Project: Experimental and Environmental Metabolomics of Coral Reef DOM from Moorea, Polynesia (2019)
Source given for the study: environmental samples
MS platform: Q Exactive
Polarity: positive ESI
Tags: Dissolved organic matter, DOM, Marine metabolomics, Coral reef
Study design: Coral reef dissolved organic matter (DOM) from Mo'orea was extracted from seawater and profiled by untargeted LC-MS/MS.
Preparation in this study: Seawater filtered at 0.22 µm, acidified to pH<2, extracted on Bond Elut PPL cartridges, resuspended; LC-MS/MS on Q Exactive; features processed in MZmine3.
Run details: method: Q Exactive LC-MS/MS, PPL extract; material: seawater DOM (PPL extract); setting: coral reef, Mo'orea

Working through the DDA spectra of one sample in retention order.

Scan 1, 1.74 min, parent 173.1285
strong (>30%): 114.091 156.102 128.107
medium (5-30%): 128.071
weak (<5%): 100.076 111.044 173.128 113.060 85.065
Ion C8H17N2O2+, likely [M+H]+ of C8H16N2O2; structure open. Estimated probability 0.86.
Peak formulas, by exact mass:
  173.128 precursor
  156.102 C8H14NO2+
  128.107 C7H14NO+
  128.071 C6H10NO2+
  114.091 C6H12NO+
  100.076 C5H10NO+

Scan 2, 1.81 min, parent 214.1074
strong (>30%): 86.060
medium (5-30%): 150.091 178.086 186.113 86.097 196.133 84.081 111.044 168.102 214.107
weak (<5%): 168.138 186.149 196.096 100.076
Composition C10H16NO4+; not identified further. Likely class: Carboxylic acids and derivatives. Estimated probability 1.00.
Peak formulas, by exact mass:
  214.107 precursor
  196.096 C10H14NO3+
  186.113 C9H16NO3+
  178.086 C10H12NO2+
  168.102 C9H14NO2+
  150.091 C9H12NO+
  111.044 C6H7O2+
  100.076 C5H10NO+
  86.097 C5H12N+
  86.060 C4H8NO+
  84.081 C5H10N+

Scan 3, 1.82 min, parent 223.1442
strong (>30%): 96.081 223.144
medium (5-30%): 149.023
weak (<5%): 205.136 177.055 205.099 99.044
Composition C12H19N2O2+; not identified further. Estimated probability 0.98.
Peak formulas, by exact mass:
  223.144 precursor
  96.081 C6H10N+

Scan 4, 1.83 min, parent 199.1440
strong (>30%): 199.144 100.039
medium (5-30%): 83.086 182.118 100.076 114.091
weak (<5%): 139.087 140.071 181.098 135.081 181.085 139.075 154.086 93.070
Composition C10H19N2O2+; not identified further. Estimated probability 0.99.
Peak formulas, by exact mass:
  199.144 precursor
  182.118 C10H16NO2+
  140.071 C7H10NO2+
  139.087 C7H11N2O+
  139.075 C8H11O2+
  135.081 C9H11O+
  114.091 C6H12NO+
  100.076 C5H10NO+
  100.039 C4H6NO2+
  83.086 C6H11+

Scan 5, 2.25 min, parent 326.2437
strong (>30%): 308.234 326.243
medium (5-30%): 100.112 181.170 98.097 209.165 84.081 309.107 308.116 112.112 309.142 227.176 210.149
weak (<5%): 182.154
Composition C17H32N3O3+; not identified further. Estimated probability 0.97.
Peak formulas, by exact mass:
  326.243 precursor
  308.234 C17H30N3O2+
  227.176 C12H23N2O2+
  210.149 C12H20NO2+
  209.165 C12H21N2O+
  182.154 C11H20NO+
  181.170 C11H21N2+
  112.112 C7H14N+
  100.112 C6H14N+
  98.097 C6H12N+
  84.081 C5H10N+
Structure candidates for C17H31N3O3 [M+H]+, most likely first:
  0.11 O=C1CCCCNC(=O)CCCCC(=O)NCCCCCCN1 (in silico)
  0.89 other

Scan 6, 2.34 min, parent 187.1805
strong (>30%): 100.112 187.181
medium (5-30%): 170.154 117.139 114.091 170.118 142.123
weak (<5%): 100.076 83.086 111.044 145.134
Ion C10H23N2O+, likely [M+H]+ of C10H22N2O; structure open. Estimated probability 0.94.
Peak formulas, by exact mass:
  187.181 precursor
  170.154 C10H20NO+
  142.123 C8H16NO+
  117.139 C6H17N2+
  114.091 C6H12NO+
  100.112 C6H14N+
Structure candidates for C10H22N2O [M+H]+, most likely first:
  0.17 N-(6-aminohexyl)butanamide, CCCC(=O)NCCCCCCN (in silico)
  0.83 other

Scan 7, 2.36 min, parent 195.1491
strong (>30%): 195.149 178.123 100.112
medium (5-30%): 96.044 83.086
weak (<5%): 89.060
Composition C11H19N2O+; not identified further. Estimated probability 0.99.
Peak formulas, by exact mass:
  195.149 precursor
  178.123 C11H16NO+
  100.112 C6H14N+
  96.044 C5H6NO+
  83.086 C6H11+

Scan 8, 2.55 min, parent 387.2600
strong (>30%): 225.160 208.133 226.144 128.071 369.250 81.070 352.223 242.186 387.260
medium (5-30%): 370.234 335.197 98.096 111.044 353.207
Ion C18H35N4O5+, likely [M+H]+ of C18H34N4O5; structure open. Estimated probability 0.98.
Peak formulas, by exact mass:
  387.260 precursor
  370.234 C18H32N3O5+
  369.250 C18H33N4O4+
  352.223 C18H30N3O4+
  242.186 C12H24N3O2+
  226.144 C12H20NO3+
  225.160 C12H21N2O2+
  208.133 C12H18NO2+
  128.071 C6H10NO2+
  111.044 C6H7O2+
  98.096 C6H12N+
  81.070 C6H9+

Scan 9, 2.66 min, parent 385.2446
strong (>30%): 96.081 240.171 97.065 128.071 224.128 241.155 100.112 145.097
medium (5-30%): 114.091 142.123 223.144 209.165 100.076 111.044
Ion C18H33N4O5+, likely [M+H]+ of C18H32N4O5; structure open. Estimated probability 0.86.
Peak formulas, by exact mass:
  241.155 C12H21N2O3+
  240.171 C12H22N3O2+
  224.128 C12H18NO3+
  223.144 C12H19N2O2+
  209.165 C12H21N2O+
  145.097 C6H13N2O2+
  142.123 C8H16NO+
  128.071 C6H10NO2+
  114.091 C6H12NO+
  111.044 C6H7O2+
  100.112 C6H14N+
  100.076 C5H10NO+
  97.065 C6H9O+
  96.081 C6H10N+

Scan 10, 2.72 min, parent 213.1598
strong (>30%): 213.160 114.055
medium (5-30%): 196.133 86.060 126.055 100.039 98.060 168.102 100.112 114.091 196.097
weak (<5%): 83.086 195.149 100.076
Composition C11H21N2O2+; not identified further. Estimated probability 1.00.
Peak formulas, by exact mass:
  213.160 precursor
  196.133 C11H18NO2+
  195.149 C11H19N2O+
  168.102 C9H14NO2+
  126.055 C6H8NO2+
  114.091 C6H12NO+
  114.055 C5H8NO2+
  100.112 C6H14N+
  100.076 C5H10NO+
  100.039 C4H6NO2+
  98.060 C5H8NO+
  86.060 C4H8NO+
  83.086 C6H11+

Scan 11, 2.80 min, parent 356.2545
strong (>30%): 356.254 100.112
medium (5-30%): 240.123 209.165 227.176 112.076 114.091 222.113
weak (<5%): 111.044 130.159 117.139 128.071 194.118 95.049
Ion formula probably C18H34N3O4+. Estimated probability 0.72.
Peak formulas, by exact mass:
  356.254 precursor
  240.123 C12H18NO4+
  227.176 C12H23N2O2+
  209.165 C12H21N2O+
  194.118 C11H16NO2+
  130.159 C8H20N+
  128.071 C6H10NO2+
  117.139 C6H17N2+
  114.091 C6H12NO+
  112.076 C6H10NO+
  111.044 C6H7O2+
  100.112 C6H14N+
  95.049 C6H7O+

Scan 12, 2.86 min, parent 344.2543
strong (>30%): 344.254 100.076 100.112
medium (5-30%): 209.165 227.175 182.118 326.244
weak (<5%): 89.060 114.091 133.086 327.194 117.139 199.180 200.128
Ion C17H34N3O4+, likely [M+H]+ of C17H33N3O4; structure open. Estimated probability 0.96.
Peak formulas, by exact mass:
  344.254 precursor
  326.244 C17H32N3O3+
  227.175 C12H23N2O2+
  209.165 C12H21N2O+
  200.128 C10H18NO3+
  199.180 C11H23N2O+
  182.118 C10H16NO2+
  117.139 C6H17N2+
  114.091 C6H12NO+
  100.112 C6H14N+
  100.076 C5H10NO+
Structure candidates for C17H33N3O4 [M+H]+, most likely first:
  0.17 NCCCCCCNC(=O)CCCCC(=O)NCCCCC(=O)O (in silico)
  0.83 other

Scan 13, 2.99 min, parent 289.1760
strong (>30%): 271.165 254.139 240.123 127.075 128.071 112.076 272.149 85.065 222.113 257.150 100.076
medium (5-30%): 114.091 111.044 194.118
Composition C13H25N2O5+; not identified further. Estimated probability 0.98.
Peak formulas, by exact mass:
  272.149 C13H22NO5+
  271.165 C13H23N2O4+
  257.150 C12H21N2O4+
  254.139 C13H20NO4+
  240.123 C12H18NO4+
  222.113 C12H16NO3+
  194.118 C11H16NO2+
  128.071 C6H10NO2+
  127.075 C7H11O2+
  114.091 C6H12NO+
  112.076 C6H10NO+
  111.044 C6H7O2+
  100.076 C5H10NO+
  85.065 C5H9O+

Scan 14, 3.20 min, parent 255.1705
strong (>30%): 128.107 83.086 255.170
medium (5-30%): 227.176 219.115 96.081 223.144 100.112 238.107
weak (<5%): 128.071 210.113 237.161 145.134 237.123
Composition C13H23N2O3+; not identified further. Another ion of the same compound would help confirm this. Estimated probability 0.95.
Peak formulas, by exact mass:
  255.170 precursor
  227.176 C12H23N2O2+
  223.144 C12H19N2O2+
  128.107 C7H14NO+
  128.071 C6H10NO2+
  100.112 C6H14N+
  96.081 C6H10N+
  83.086 C6H11+

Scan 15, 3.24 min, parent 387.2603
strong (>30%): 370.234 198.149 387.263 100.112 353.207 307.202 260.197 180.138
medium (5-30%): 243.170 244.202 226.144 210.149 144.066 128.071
Ion C18H35N4O5+, likely [M+H]+ of C18H34N4O5; structure open. Estimated probability 0.88.
Peak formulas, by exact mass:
  387.263 precursor
  370.234 C18H32N3O5+
  307.202 C17H27N2O3+
  260.197 C12H26N3O3+
  244.202 C12H26N3O2+
  243.170 C12H23N2O3+
  226.144 C12H20NO3+
  210.149 C12H20NO2+
  198.149 C11H20NO2+
  180.138 C11H18NO+
  144.066 C6H10NO3+
  128.071 C6H10NO2+
  100.112 C6H14N+

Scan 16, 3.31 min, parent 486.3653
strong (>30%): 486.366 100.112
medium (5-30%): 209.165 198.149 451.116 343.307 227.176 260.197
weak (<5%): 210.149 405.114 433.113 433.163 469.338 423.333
Ion C24H48N5O5+, likely [M+H]+ of C24H47N5O5; structure open. Estimated probability 0.94.
Peak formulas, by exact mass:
  486.366 precursor
  469.338 C24H45N4O5+
  423.333 C23H43N4O3+
  343.307 C18H39N4O2+
  260.197 C12H26N3O3+
  227.176 C12H23N2O2+
  210.149 C12H20NO2+
  209.165 C12H21N2O+
  198.149 C11H20NO2+
  100.112 C6H14N+

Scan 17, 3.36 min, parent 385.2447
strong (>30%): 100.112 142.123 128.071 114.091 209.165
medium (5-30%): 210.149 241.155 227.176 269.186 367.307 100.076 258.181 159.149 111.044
Ion C18H33N4O5+, likely [M+H]+ of C18H32N4O5; structure open. Estimated probability 0.75.
Peak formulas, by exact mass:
  269.186 C14H25N2O3+
  258.181 C12H24N3O3+
  241.155 C12H21N2O3+
  227.176 C12H23N2O2+
  210.149 C12H20NO2+
  209.165 C12H21N2O+
  159.149 C8H19N2O+
  142.123 C8H16NO+
  128.071 C6H10NO2+
  114.091 C6H12NO+
  111.044 C6H7O2+
  100.112 C6H14N+
  100.076 C5H10NO+

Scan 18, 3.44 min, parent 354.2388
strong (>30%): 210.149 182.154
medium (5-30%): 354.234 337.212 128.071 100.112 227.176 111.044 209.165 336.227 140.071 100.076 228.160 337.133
Composition C18H32N3O4+; not identified further. Estimated probability 0.99.
Peak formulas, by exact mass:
  337.212 C18H29N2O4+
  228.160 C12H22NO3+
  227.176 C12H23N2O2+
  210.149 C12H20NO2+
  209.165 C12H21N2O+
  182.154 C11H20NO+
  140.071 C7H10NO2+
  128.071 C6H10NO2+
  111.044 C6H7O2+
  100.112 C6H14N+
  100.076 C5H10NO+

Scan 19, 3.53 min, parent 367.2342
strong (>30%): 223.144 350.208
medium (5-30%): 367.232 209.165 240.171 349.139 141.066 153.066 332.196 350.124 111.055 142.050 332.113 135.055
Ion C18H31N4O4+, likely [M+H]+ of C18H30N4O4; structure open. Estimated probability 0.72.
Peak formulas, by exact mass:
  367.232 precursor
  350.208 C18H28N3O4+
  332.196 C18H26N3O3+
  240.171 C12H22N3O2+
  223.144 C12H19N2O2+
  209.165 C12H21N2O+
  153.066 C7H9N2O2+
  142.050 C6H8NO3+
  141.066 C6H9N2O2+
  135.055 C7H7N2O+
  111.055 C5H7N2O+

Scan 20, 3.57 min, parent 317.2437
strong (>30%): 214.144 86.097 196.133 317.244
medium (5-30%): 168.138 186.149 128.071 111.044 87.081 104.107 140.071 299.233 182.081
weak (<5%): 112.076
Ion C16H33N2O4+, likely [M+H]+ of C16H32N2O4; structure open. Estimated probability 0.90.
Peak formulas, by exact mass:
  317.244 precursor
  299.233 C16H31N2O3+
  214.144 C11H20NO3+
  186.149 C10H20NO2+
  168.138 C10H18NO+
  140.071 C7H10NO2+
  128.071 C6H10NO2+
  112.076 C6H10NO+
  111.044 C6H7O2+
  104.107 C5H14NO+
  87.081 C5H11O+
  86.097 C5H12N+
Structure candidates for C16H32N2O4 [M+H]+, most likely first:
  0.15 O=C(CCCCC(=O)NCCCCCO)NCCCCCO (in silico)
  0.85 other

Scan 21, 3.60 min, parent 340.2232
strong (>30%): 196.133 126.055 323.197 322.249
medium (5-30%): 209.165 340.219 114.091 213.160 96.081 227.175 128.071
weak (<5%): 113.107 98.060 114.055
Composition C17H30N3O4+; not identified further. Estimated probability 0.91.
Peak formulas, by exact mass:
  340.219 precursor
  323.197 C17H27N2O4+
  227.175 C12H23N2O2+
  213.160 C11H21N2O2+
  209.165 C12H21N2O+
  196.133 C11H18NO2+
  128.071 C6H10NO2+
  126.055 C6H8NO2+
  114.091 C6H12NO+
  113.107 C6H13N2+
  98.060 C5H8NO+
  96.081 C6H10N+

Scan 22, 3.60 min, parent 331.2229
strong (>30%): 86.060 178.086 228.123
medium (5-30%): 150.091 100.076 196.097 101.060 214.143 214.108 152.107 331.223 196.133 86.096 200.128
Ion C16H31N2O5+, likely [M+H]+ of C16H30N2O5; structure open. Estimated probability 0.82.
Peak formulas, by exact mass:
  331.223 precursor
  228.123 C11H18NO4+
  214.143 C11H20NO3+
  214.108 C10H16NO4+
  200.128 C10H18NO3+
  196.133 C11H18NO2+
  178.086 C10H12NO2+
  152.107 C9H14NO+
  150.091 C9H12NO+
  101.060 C5H9O2+
  100.076 C5H10NO+
  86.096 C5H12N+
  86.060 C4H8NO+

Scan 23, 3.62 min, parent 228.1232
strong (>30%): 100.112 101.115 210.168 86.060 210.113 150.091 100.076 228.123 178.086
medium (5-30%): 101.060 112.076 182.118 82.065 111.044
Composition C11H18NO4+; not identified further. Estimated probability 1.00.
Peak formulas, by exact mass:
  228.123 precursor
  210.113 C11H16NO3+
  182.118 C10H16NO2+
  178.086 C10H12NO2+
  150.091 C9H12NO+
  112.076 C6H10NO+
  111.044 C6H7O2+
  101.060 C5H9O2+
  100.112 C6H14N+
  100.076 C5H10NO+
  86.060 C4H8NO+
  82.065 C5H8N+

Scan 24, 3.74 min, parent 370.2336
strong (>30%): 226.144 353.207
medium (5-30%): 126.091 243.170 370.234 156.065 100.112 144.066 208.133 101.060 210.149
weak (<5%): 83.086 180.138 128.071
Composition C18H32N3O5+; not identified further. Estimated probability 0.91.
Peak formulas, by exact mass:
  370.234 precursor
  353.207 C18H29N2O5+
  243.170 C12H23N2O3+
  226.144 C12H20NO3+
  210.149 C12H20NO2+
  208.133 C12H18NO2+
  156.065 C7H10NO3+
  144.066 C6H10NO3+
  126.091 C7H12NO+
  101.060 C5H9O2+
  100.112 C6H14N+
  83.086 C6H11+

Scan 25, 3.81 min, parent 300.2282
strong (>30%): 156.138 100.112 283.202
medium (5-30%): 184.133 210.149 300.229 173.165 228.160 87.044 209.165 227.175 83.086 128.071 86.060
Ion C15H30N3O3+, likely [M+H]+ of C15H29N3O3; structure open. Estimated probability 0.87.
Peak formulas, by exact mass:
  300.229 precursor
  283.202 C15H27N2O3+
  228.160 C12H22NO3+
  227.175 C12H23N2O2+
  210.149 C12H20NO2+
  209.165 C12H21N2O+
  184.133 C10H18NO2+
  173.165 C9H21N2O+
  156.138 C9H18NO+
  128.071 C6H10NO2+
  100.112 C6H14N+
  87.044 C4H7O2+
  86.060 C4H8NO+
  83.086 C6H11+

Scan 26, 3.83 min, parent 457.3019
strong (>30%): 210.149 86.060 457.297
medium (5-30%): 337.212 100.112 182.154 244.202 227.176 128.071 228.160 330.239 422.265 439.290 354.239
Ion C22H41N4O6+, likely [M+H]+ of C22H40N4O6; structure open. Likely class: Carboxylic acids and derivatives. Estimated probability 0.98.
Peak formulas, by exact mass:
  422.265 C22H36N3O5+
  354.239 C18H32N3O4+
  337.212 C18H29N2O4+
  330.239 C16H32N3O4+
  244.202 C12H26N3O2+
  228.160 C12H22NO3+
  227.176 C12H23N2O2+
  210.149 C12H20NO2+
  182.154 C11H20NO+
  128.071 C6H10NO2+
  100.112 C6H14N+
  86.060 C4H8NO+
Structure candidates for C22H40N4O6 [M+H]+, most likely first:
  0.16 NC(=O)CCCCC(=O)NCCCCCCNC(=O)CCCCC(=O)NCCCC(=O)O (in silico)
  0.84 other

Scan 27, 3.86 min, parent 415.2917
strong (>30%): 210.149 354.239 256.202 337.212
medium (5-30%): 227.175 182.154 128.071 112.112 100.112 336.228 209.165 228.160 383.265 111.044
Composition C20H39N4O5+; not identified further. Estimated probability 0.94.
Peak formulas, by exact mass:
  383.265 C19H35N4O4+
  354.239 C18H32N3O4+
  337.212 C18H29N2O4+
  336.228 C18H30N3O3+
  256.202 C13H26N3O2+
  228.160 C12H22NO3+
  227.175 C12H23N2O2+
  210.149 C12H20NO2+
  209.165 C12H21N2O+
  182.154 C11H20NO+
  128.071 C6H10NO2+
  112.112 C7H14N+
  111.044 C6H7O2+
  100.112 C6H14N+

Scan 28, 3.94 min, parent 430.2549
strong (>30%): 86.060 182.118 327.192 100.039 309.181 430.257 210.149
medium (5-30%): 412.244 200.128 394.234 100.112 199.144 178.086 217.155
Ion C20H36N3O7+, likely [M+H]+ of C20H35N3O7; structure open. Likely class: Carboxylic acids and derivatives. Estimated probability 0.99.
Peak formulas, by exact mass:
  430.257 precursor
  412.244 C20H34N3O6+
  394.234 C20H32N3O5+
  327.192 C16H27N2O5+
  309.181 C16H25N2O4+
  217.155 C10H21N2O3+
  210.149 C12H20NO2+
  200.128 C10H18NO3+
  199.144 C10H19N2O2+
  182.118 C10H16NO2+
  178.086 C10H12NO2+
  100.112 C6H14N+
  100.039 C4H6NO2+
  86.060 C4H8NO+
Structure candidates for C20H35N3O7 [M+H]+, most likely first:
  0.17 O=C(O)CCCNC(=O)CCCCC(=O)NCCCCCCNC(=O)CCC(=O)O (in silico)
  0.83 other

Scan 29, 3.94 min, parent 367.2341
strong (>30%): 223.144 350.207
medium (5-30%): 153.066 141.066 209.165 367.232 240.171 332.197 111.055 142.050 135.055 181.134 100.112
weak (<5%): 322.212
Ion C18H31N4O4+, likely [M+H]+ of C18H30N4O4; structure open. Estimated probability 0.72.
Peak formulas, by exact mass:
  367.232 precursor
  350.207 C18H28N3O4+
  332.197 C18H26N3O3+
  322.212 C17H28N3O3+
  240.171 C12H22N3O2+
  223.144 C12H19N2O2+
  209.165 C12H21N2O+
  181.134 C10H17N2O+
  153.066 C7H9N2O2+
  142.050 C6H8NO3+
  141.066 C6H9N2O2+
  135.055 C7H7N2O+
  111.055 C5H7N2O+
  100.112 C6H14N+

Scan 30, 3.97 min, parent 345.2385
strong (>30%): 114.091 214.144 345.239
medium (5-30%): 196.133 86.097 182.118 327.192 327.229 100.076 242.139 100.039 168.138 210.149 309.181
Ion C17H33N2O5+, likely [M+H]+ of C17H32N2O5; structure open. Likely class: Fatty Acyls. Estimated probability 0.95.
Peak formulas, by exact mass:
  345.239 precursor
  327.229 C17H31N2O4+
  242.139 C12H20NO4+
  214.144 C11H20NO3+
  210.149 C12H20NO2+
  196.133 C11H18NO2+
  182.118 C10H16NO2+
  168.138 C10H18NO+
  114.091 C6H12NO+
  100.076 C5H10NO+
  100.039 C4H6NO2+
  86.097 C5H12N+

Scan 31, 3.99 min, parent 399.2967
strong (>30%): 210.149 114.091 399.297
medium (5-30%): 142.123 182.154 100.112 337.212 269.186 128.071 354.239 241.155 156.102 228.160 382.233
Ion C20H39N4O4+, likely [M+H]+ of C20H38N4O4; structure open. Estimated probability 0.92.
Peak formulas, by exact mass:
  399.297 precursor
  354.239 C18H32N3O4+
  269.186 C14H25N2O3+
  241.155 C12H21N2O3+
  228.160 C12H22NO3+
  210.149 C12H20NO2+
  182.154 C11H20NO+
  156.102 C8H14NO2+
  142.123 C8H16NO+
  128.071 C6H10NO2+
  114.091 C6H12NO+
  100.112 C6H14N+

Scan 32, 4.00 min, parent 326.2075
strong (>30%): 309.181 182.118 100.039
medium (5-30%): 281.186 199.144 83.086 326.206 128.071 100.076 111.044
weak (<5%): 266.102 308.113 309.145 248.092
Composition C16H28N3O4+; not identified further. Likely class: Carboxylic acids and derivatives. Estimated probability 0.98.
Peak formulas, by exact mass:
  326.206 precursor
  309.181 C16H25N2O4+
  281.186 C15H25N2O3+
  199.144 C10H19N2O2+
  182.118 C10H16NO2+
  128.071 C6H10NO2+
  111.044 C6H7O2+
  100.076 C5H10NO+
  100.039 C4H6NO2+
  83.086 C6H11+

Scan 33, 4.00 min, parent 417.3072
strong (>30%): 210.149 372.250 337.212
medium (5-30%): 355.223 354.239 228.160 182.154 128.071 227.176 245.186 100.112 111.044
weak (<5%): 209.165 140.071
Composition C20H41N4O5+; not identified further. Another ion of the same compound would help confirm this. Estimated probability 0.93.
Peak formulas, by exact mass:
  372.250 C18H34N3O5+
  354.239 C18H32N3O4+
  245.186 C12H25N2O3+
  228.160 C12H22NO3+
  227.176 C12H23N2O2+
  210.149 C12H20NO2+
  209.165 C12H21N2O+
  182.154 C11H20NO+
  140.071 C7H10NO2+
  128.071 C6H10NO2+
  111.044 C6H7O2+
  100.112 C6H14N+
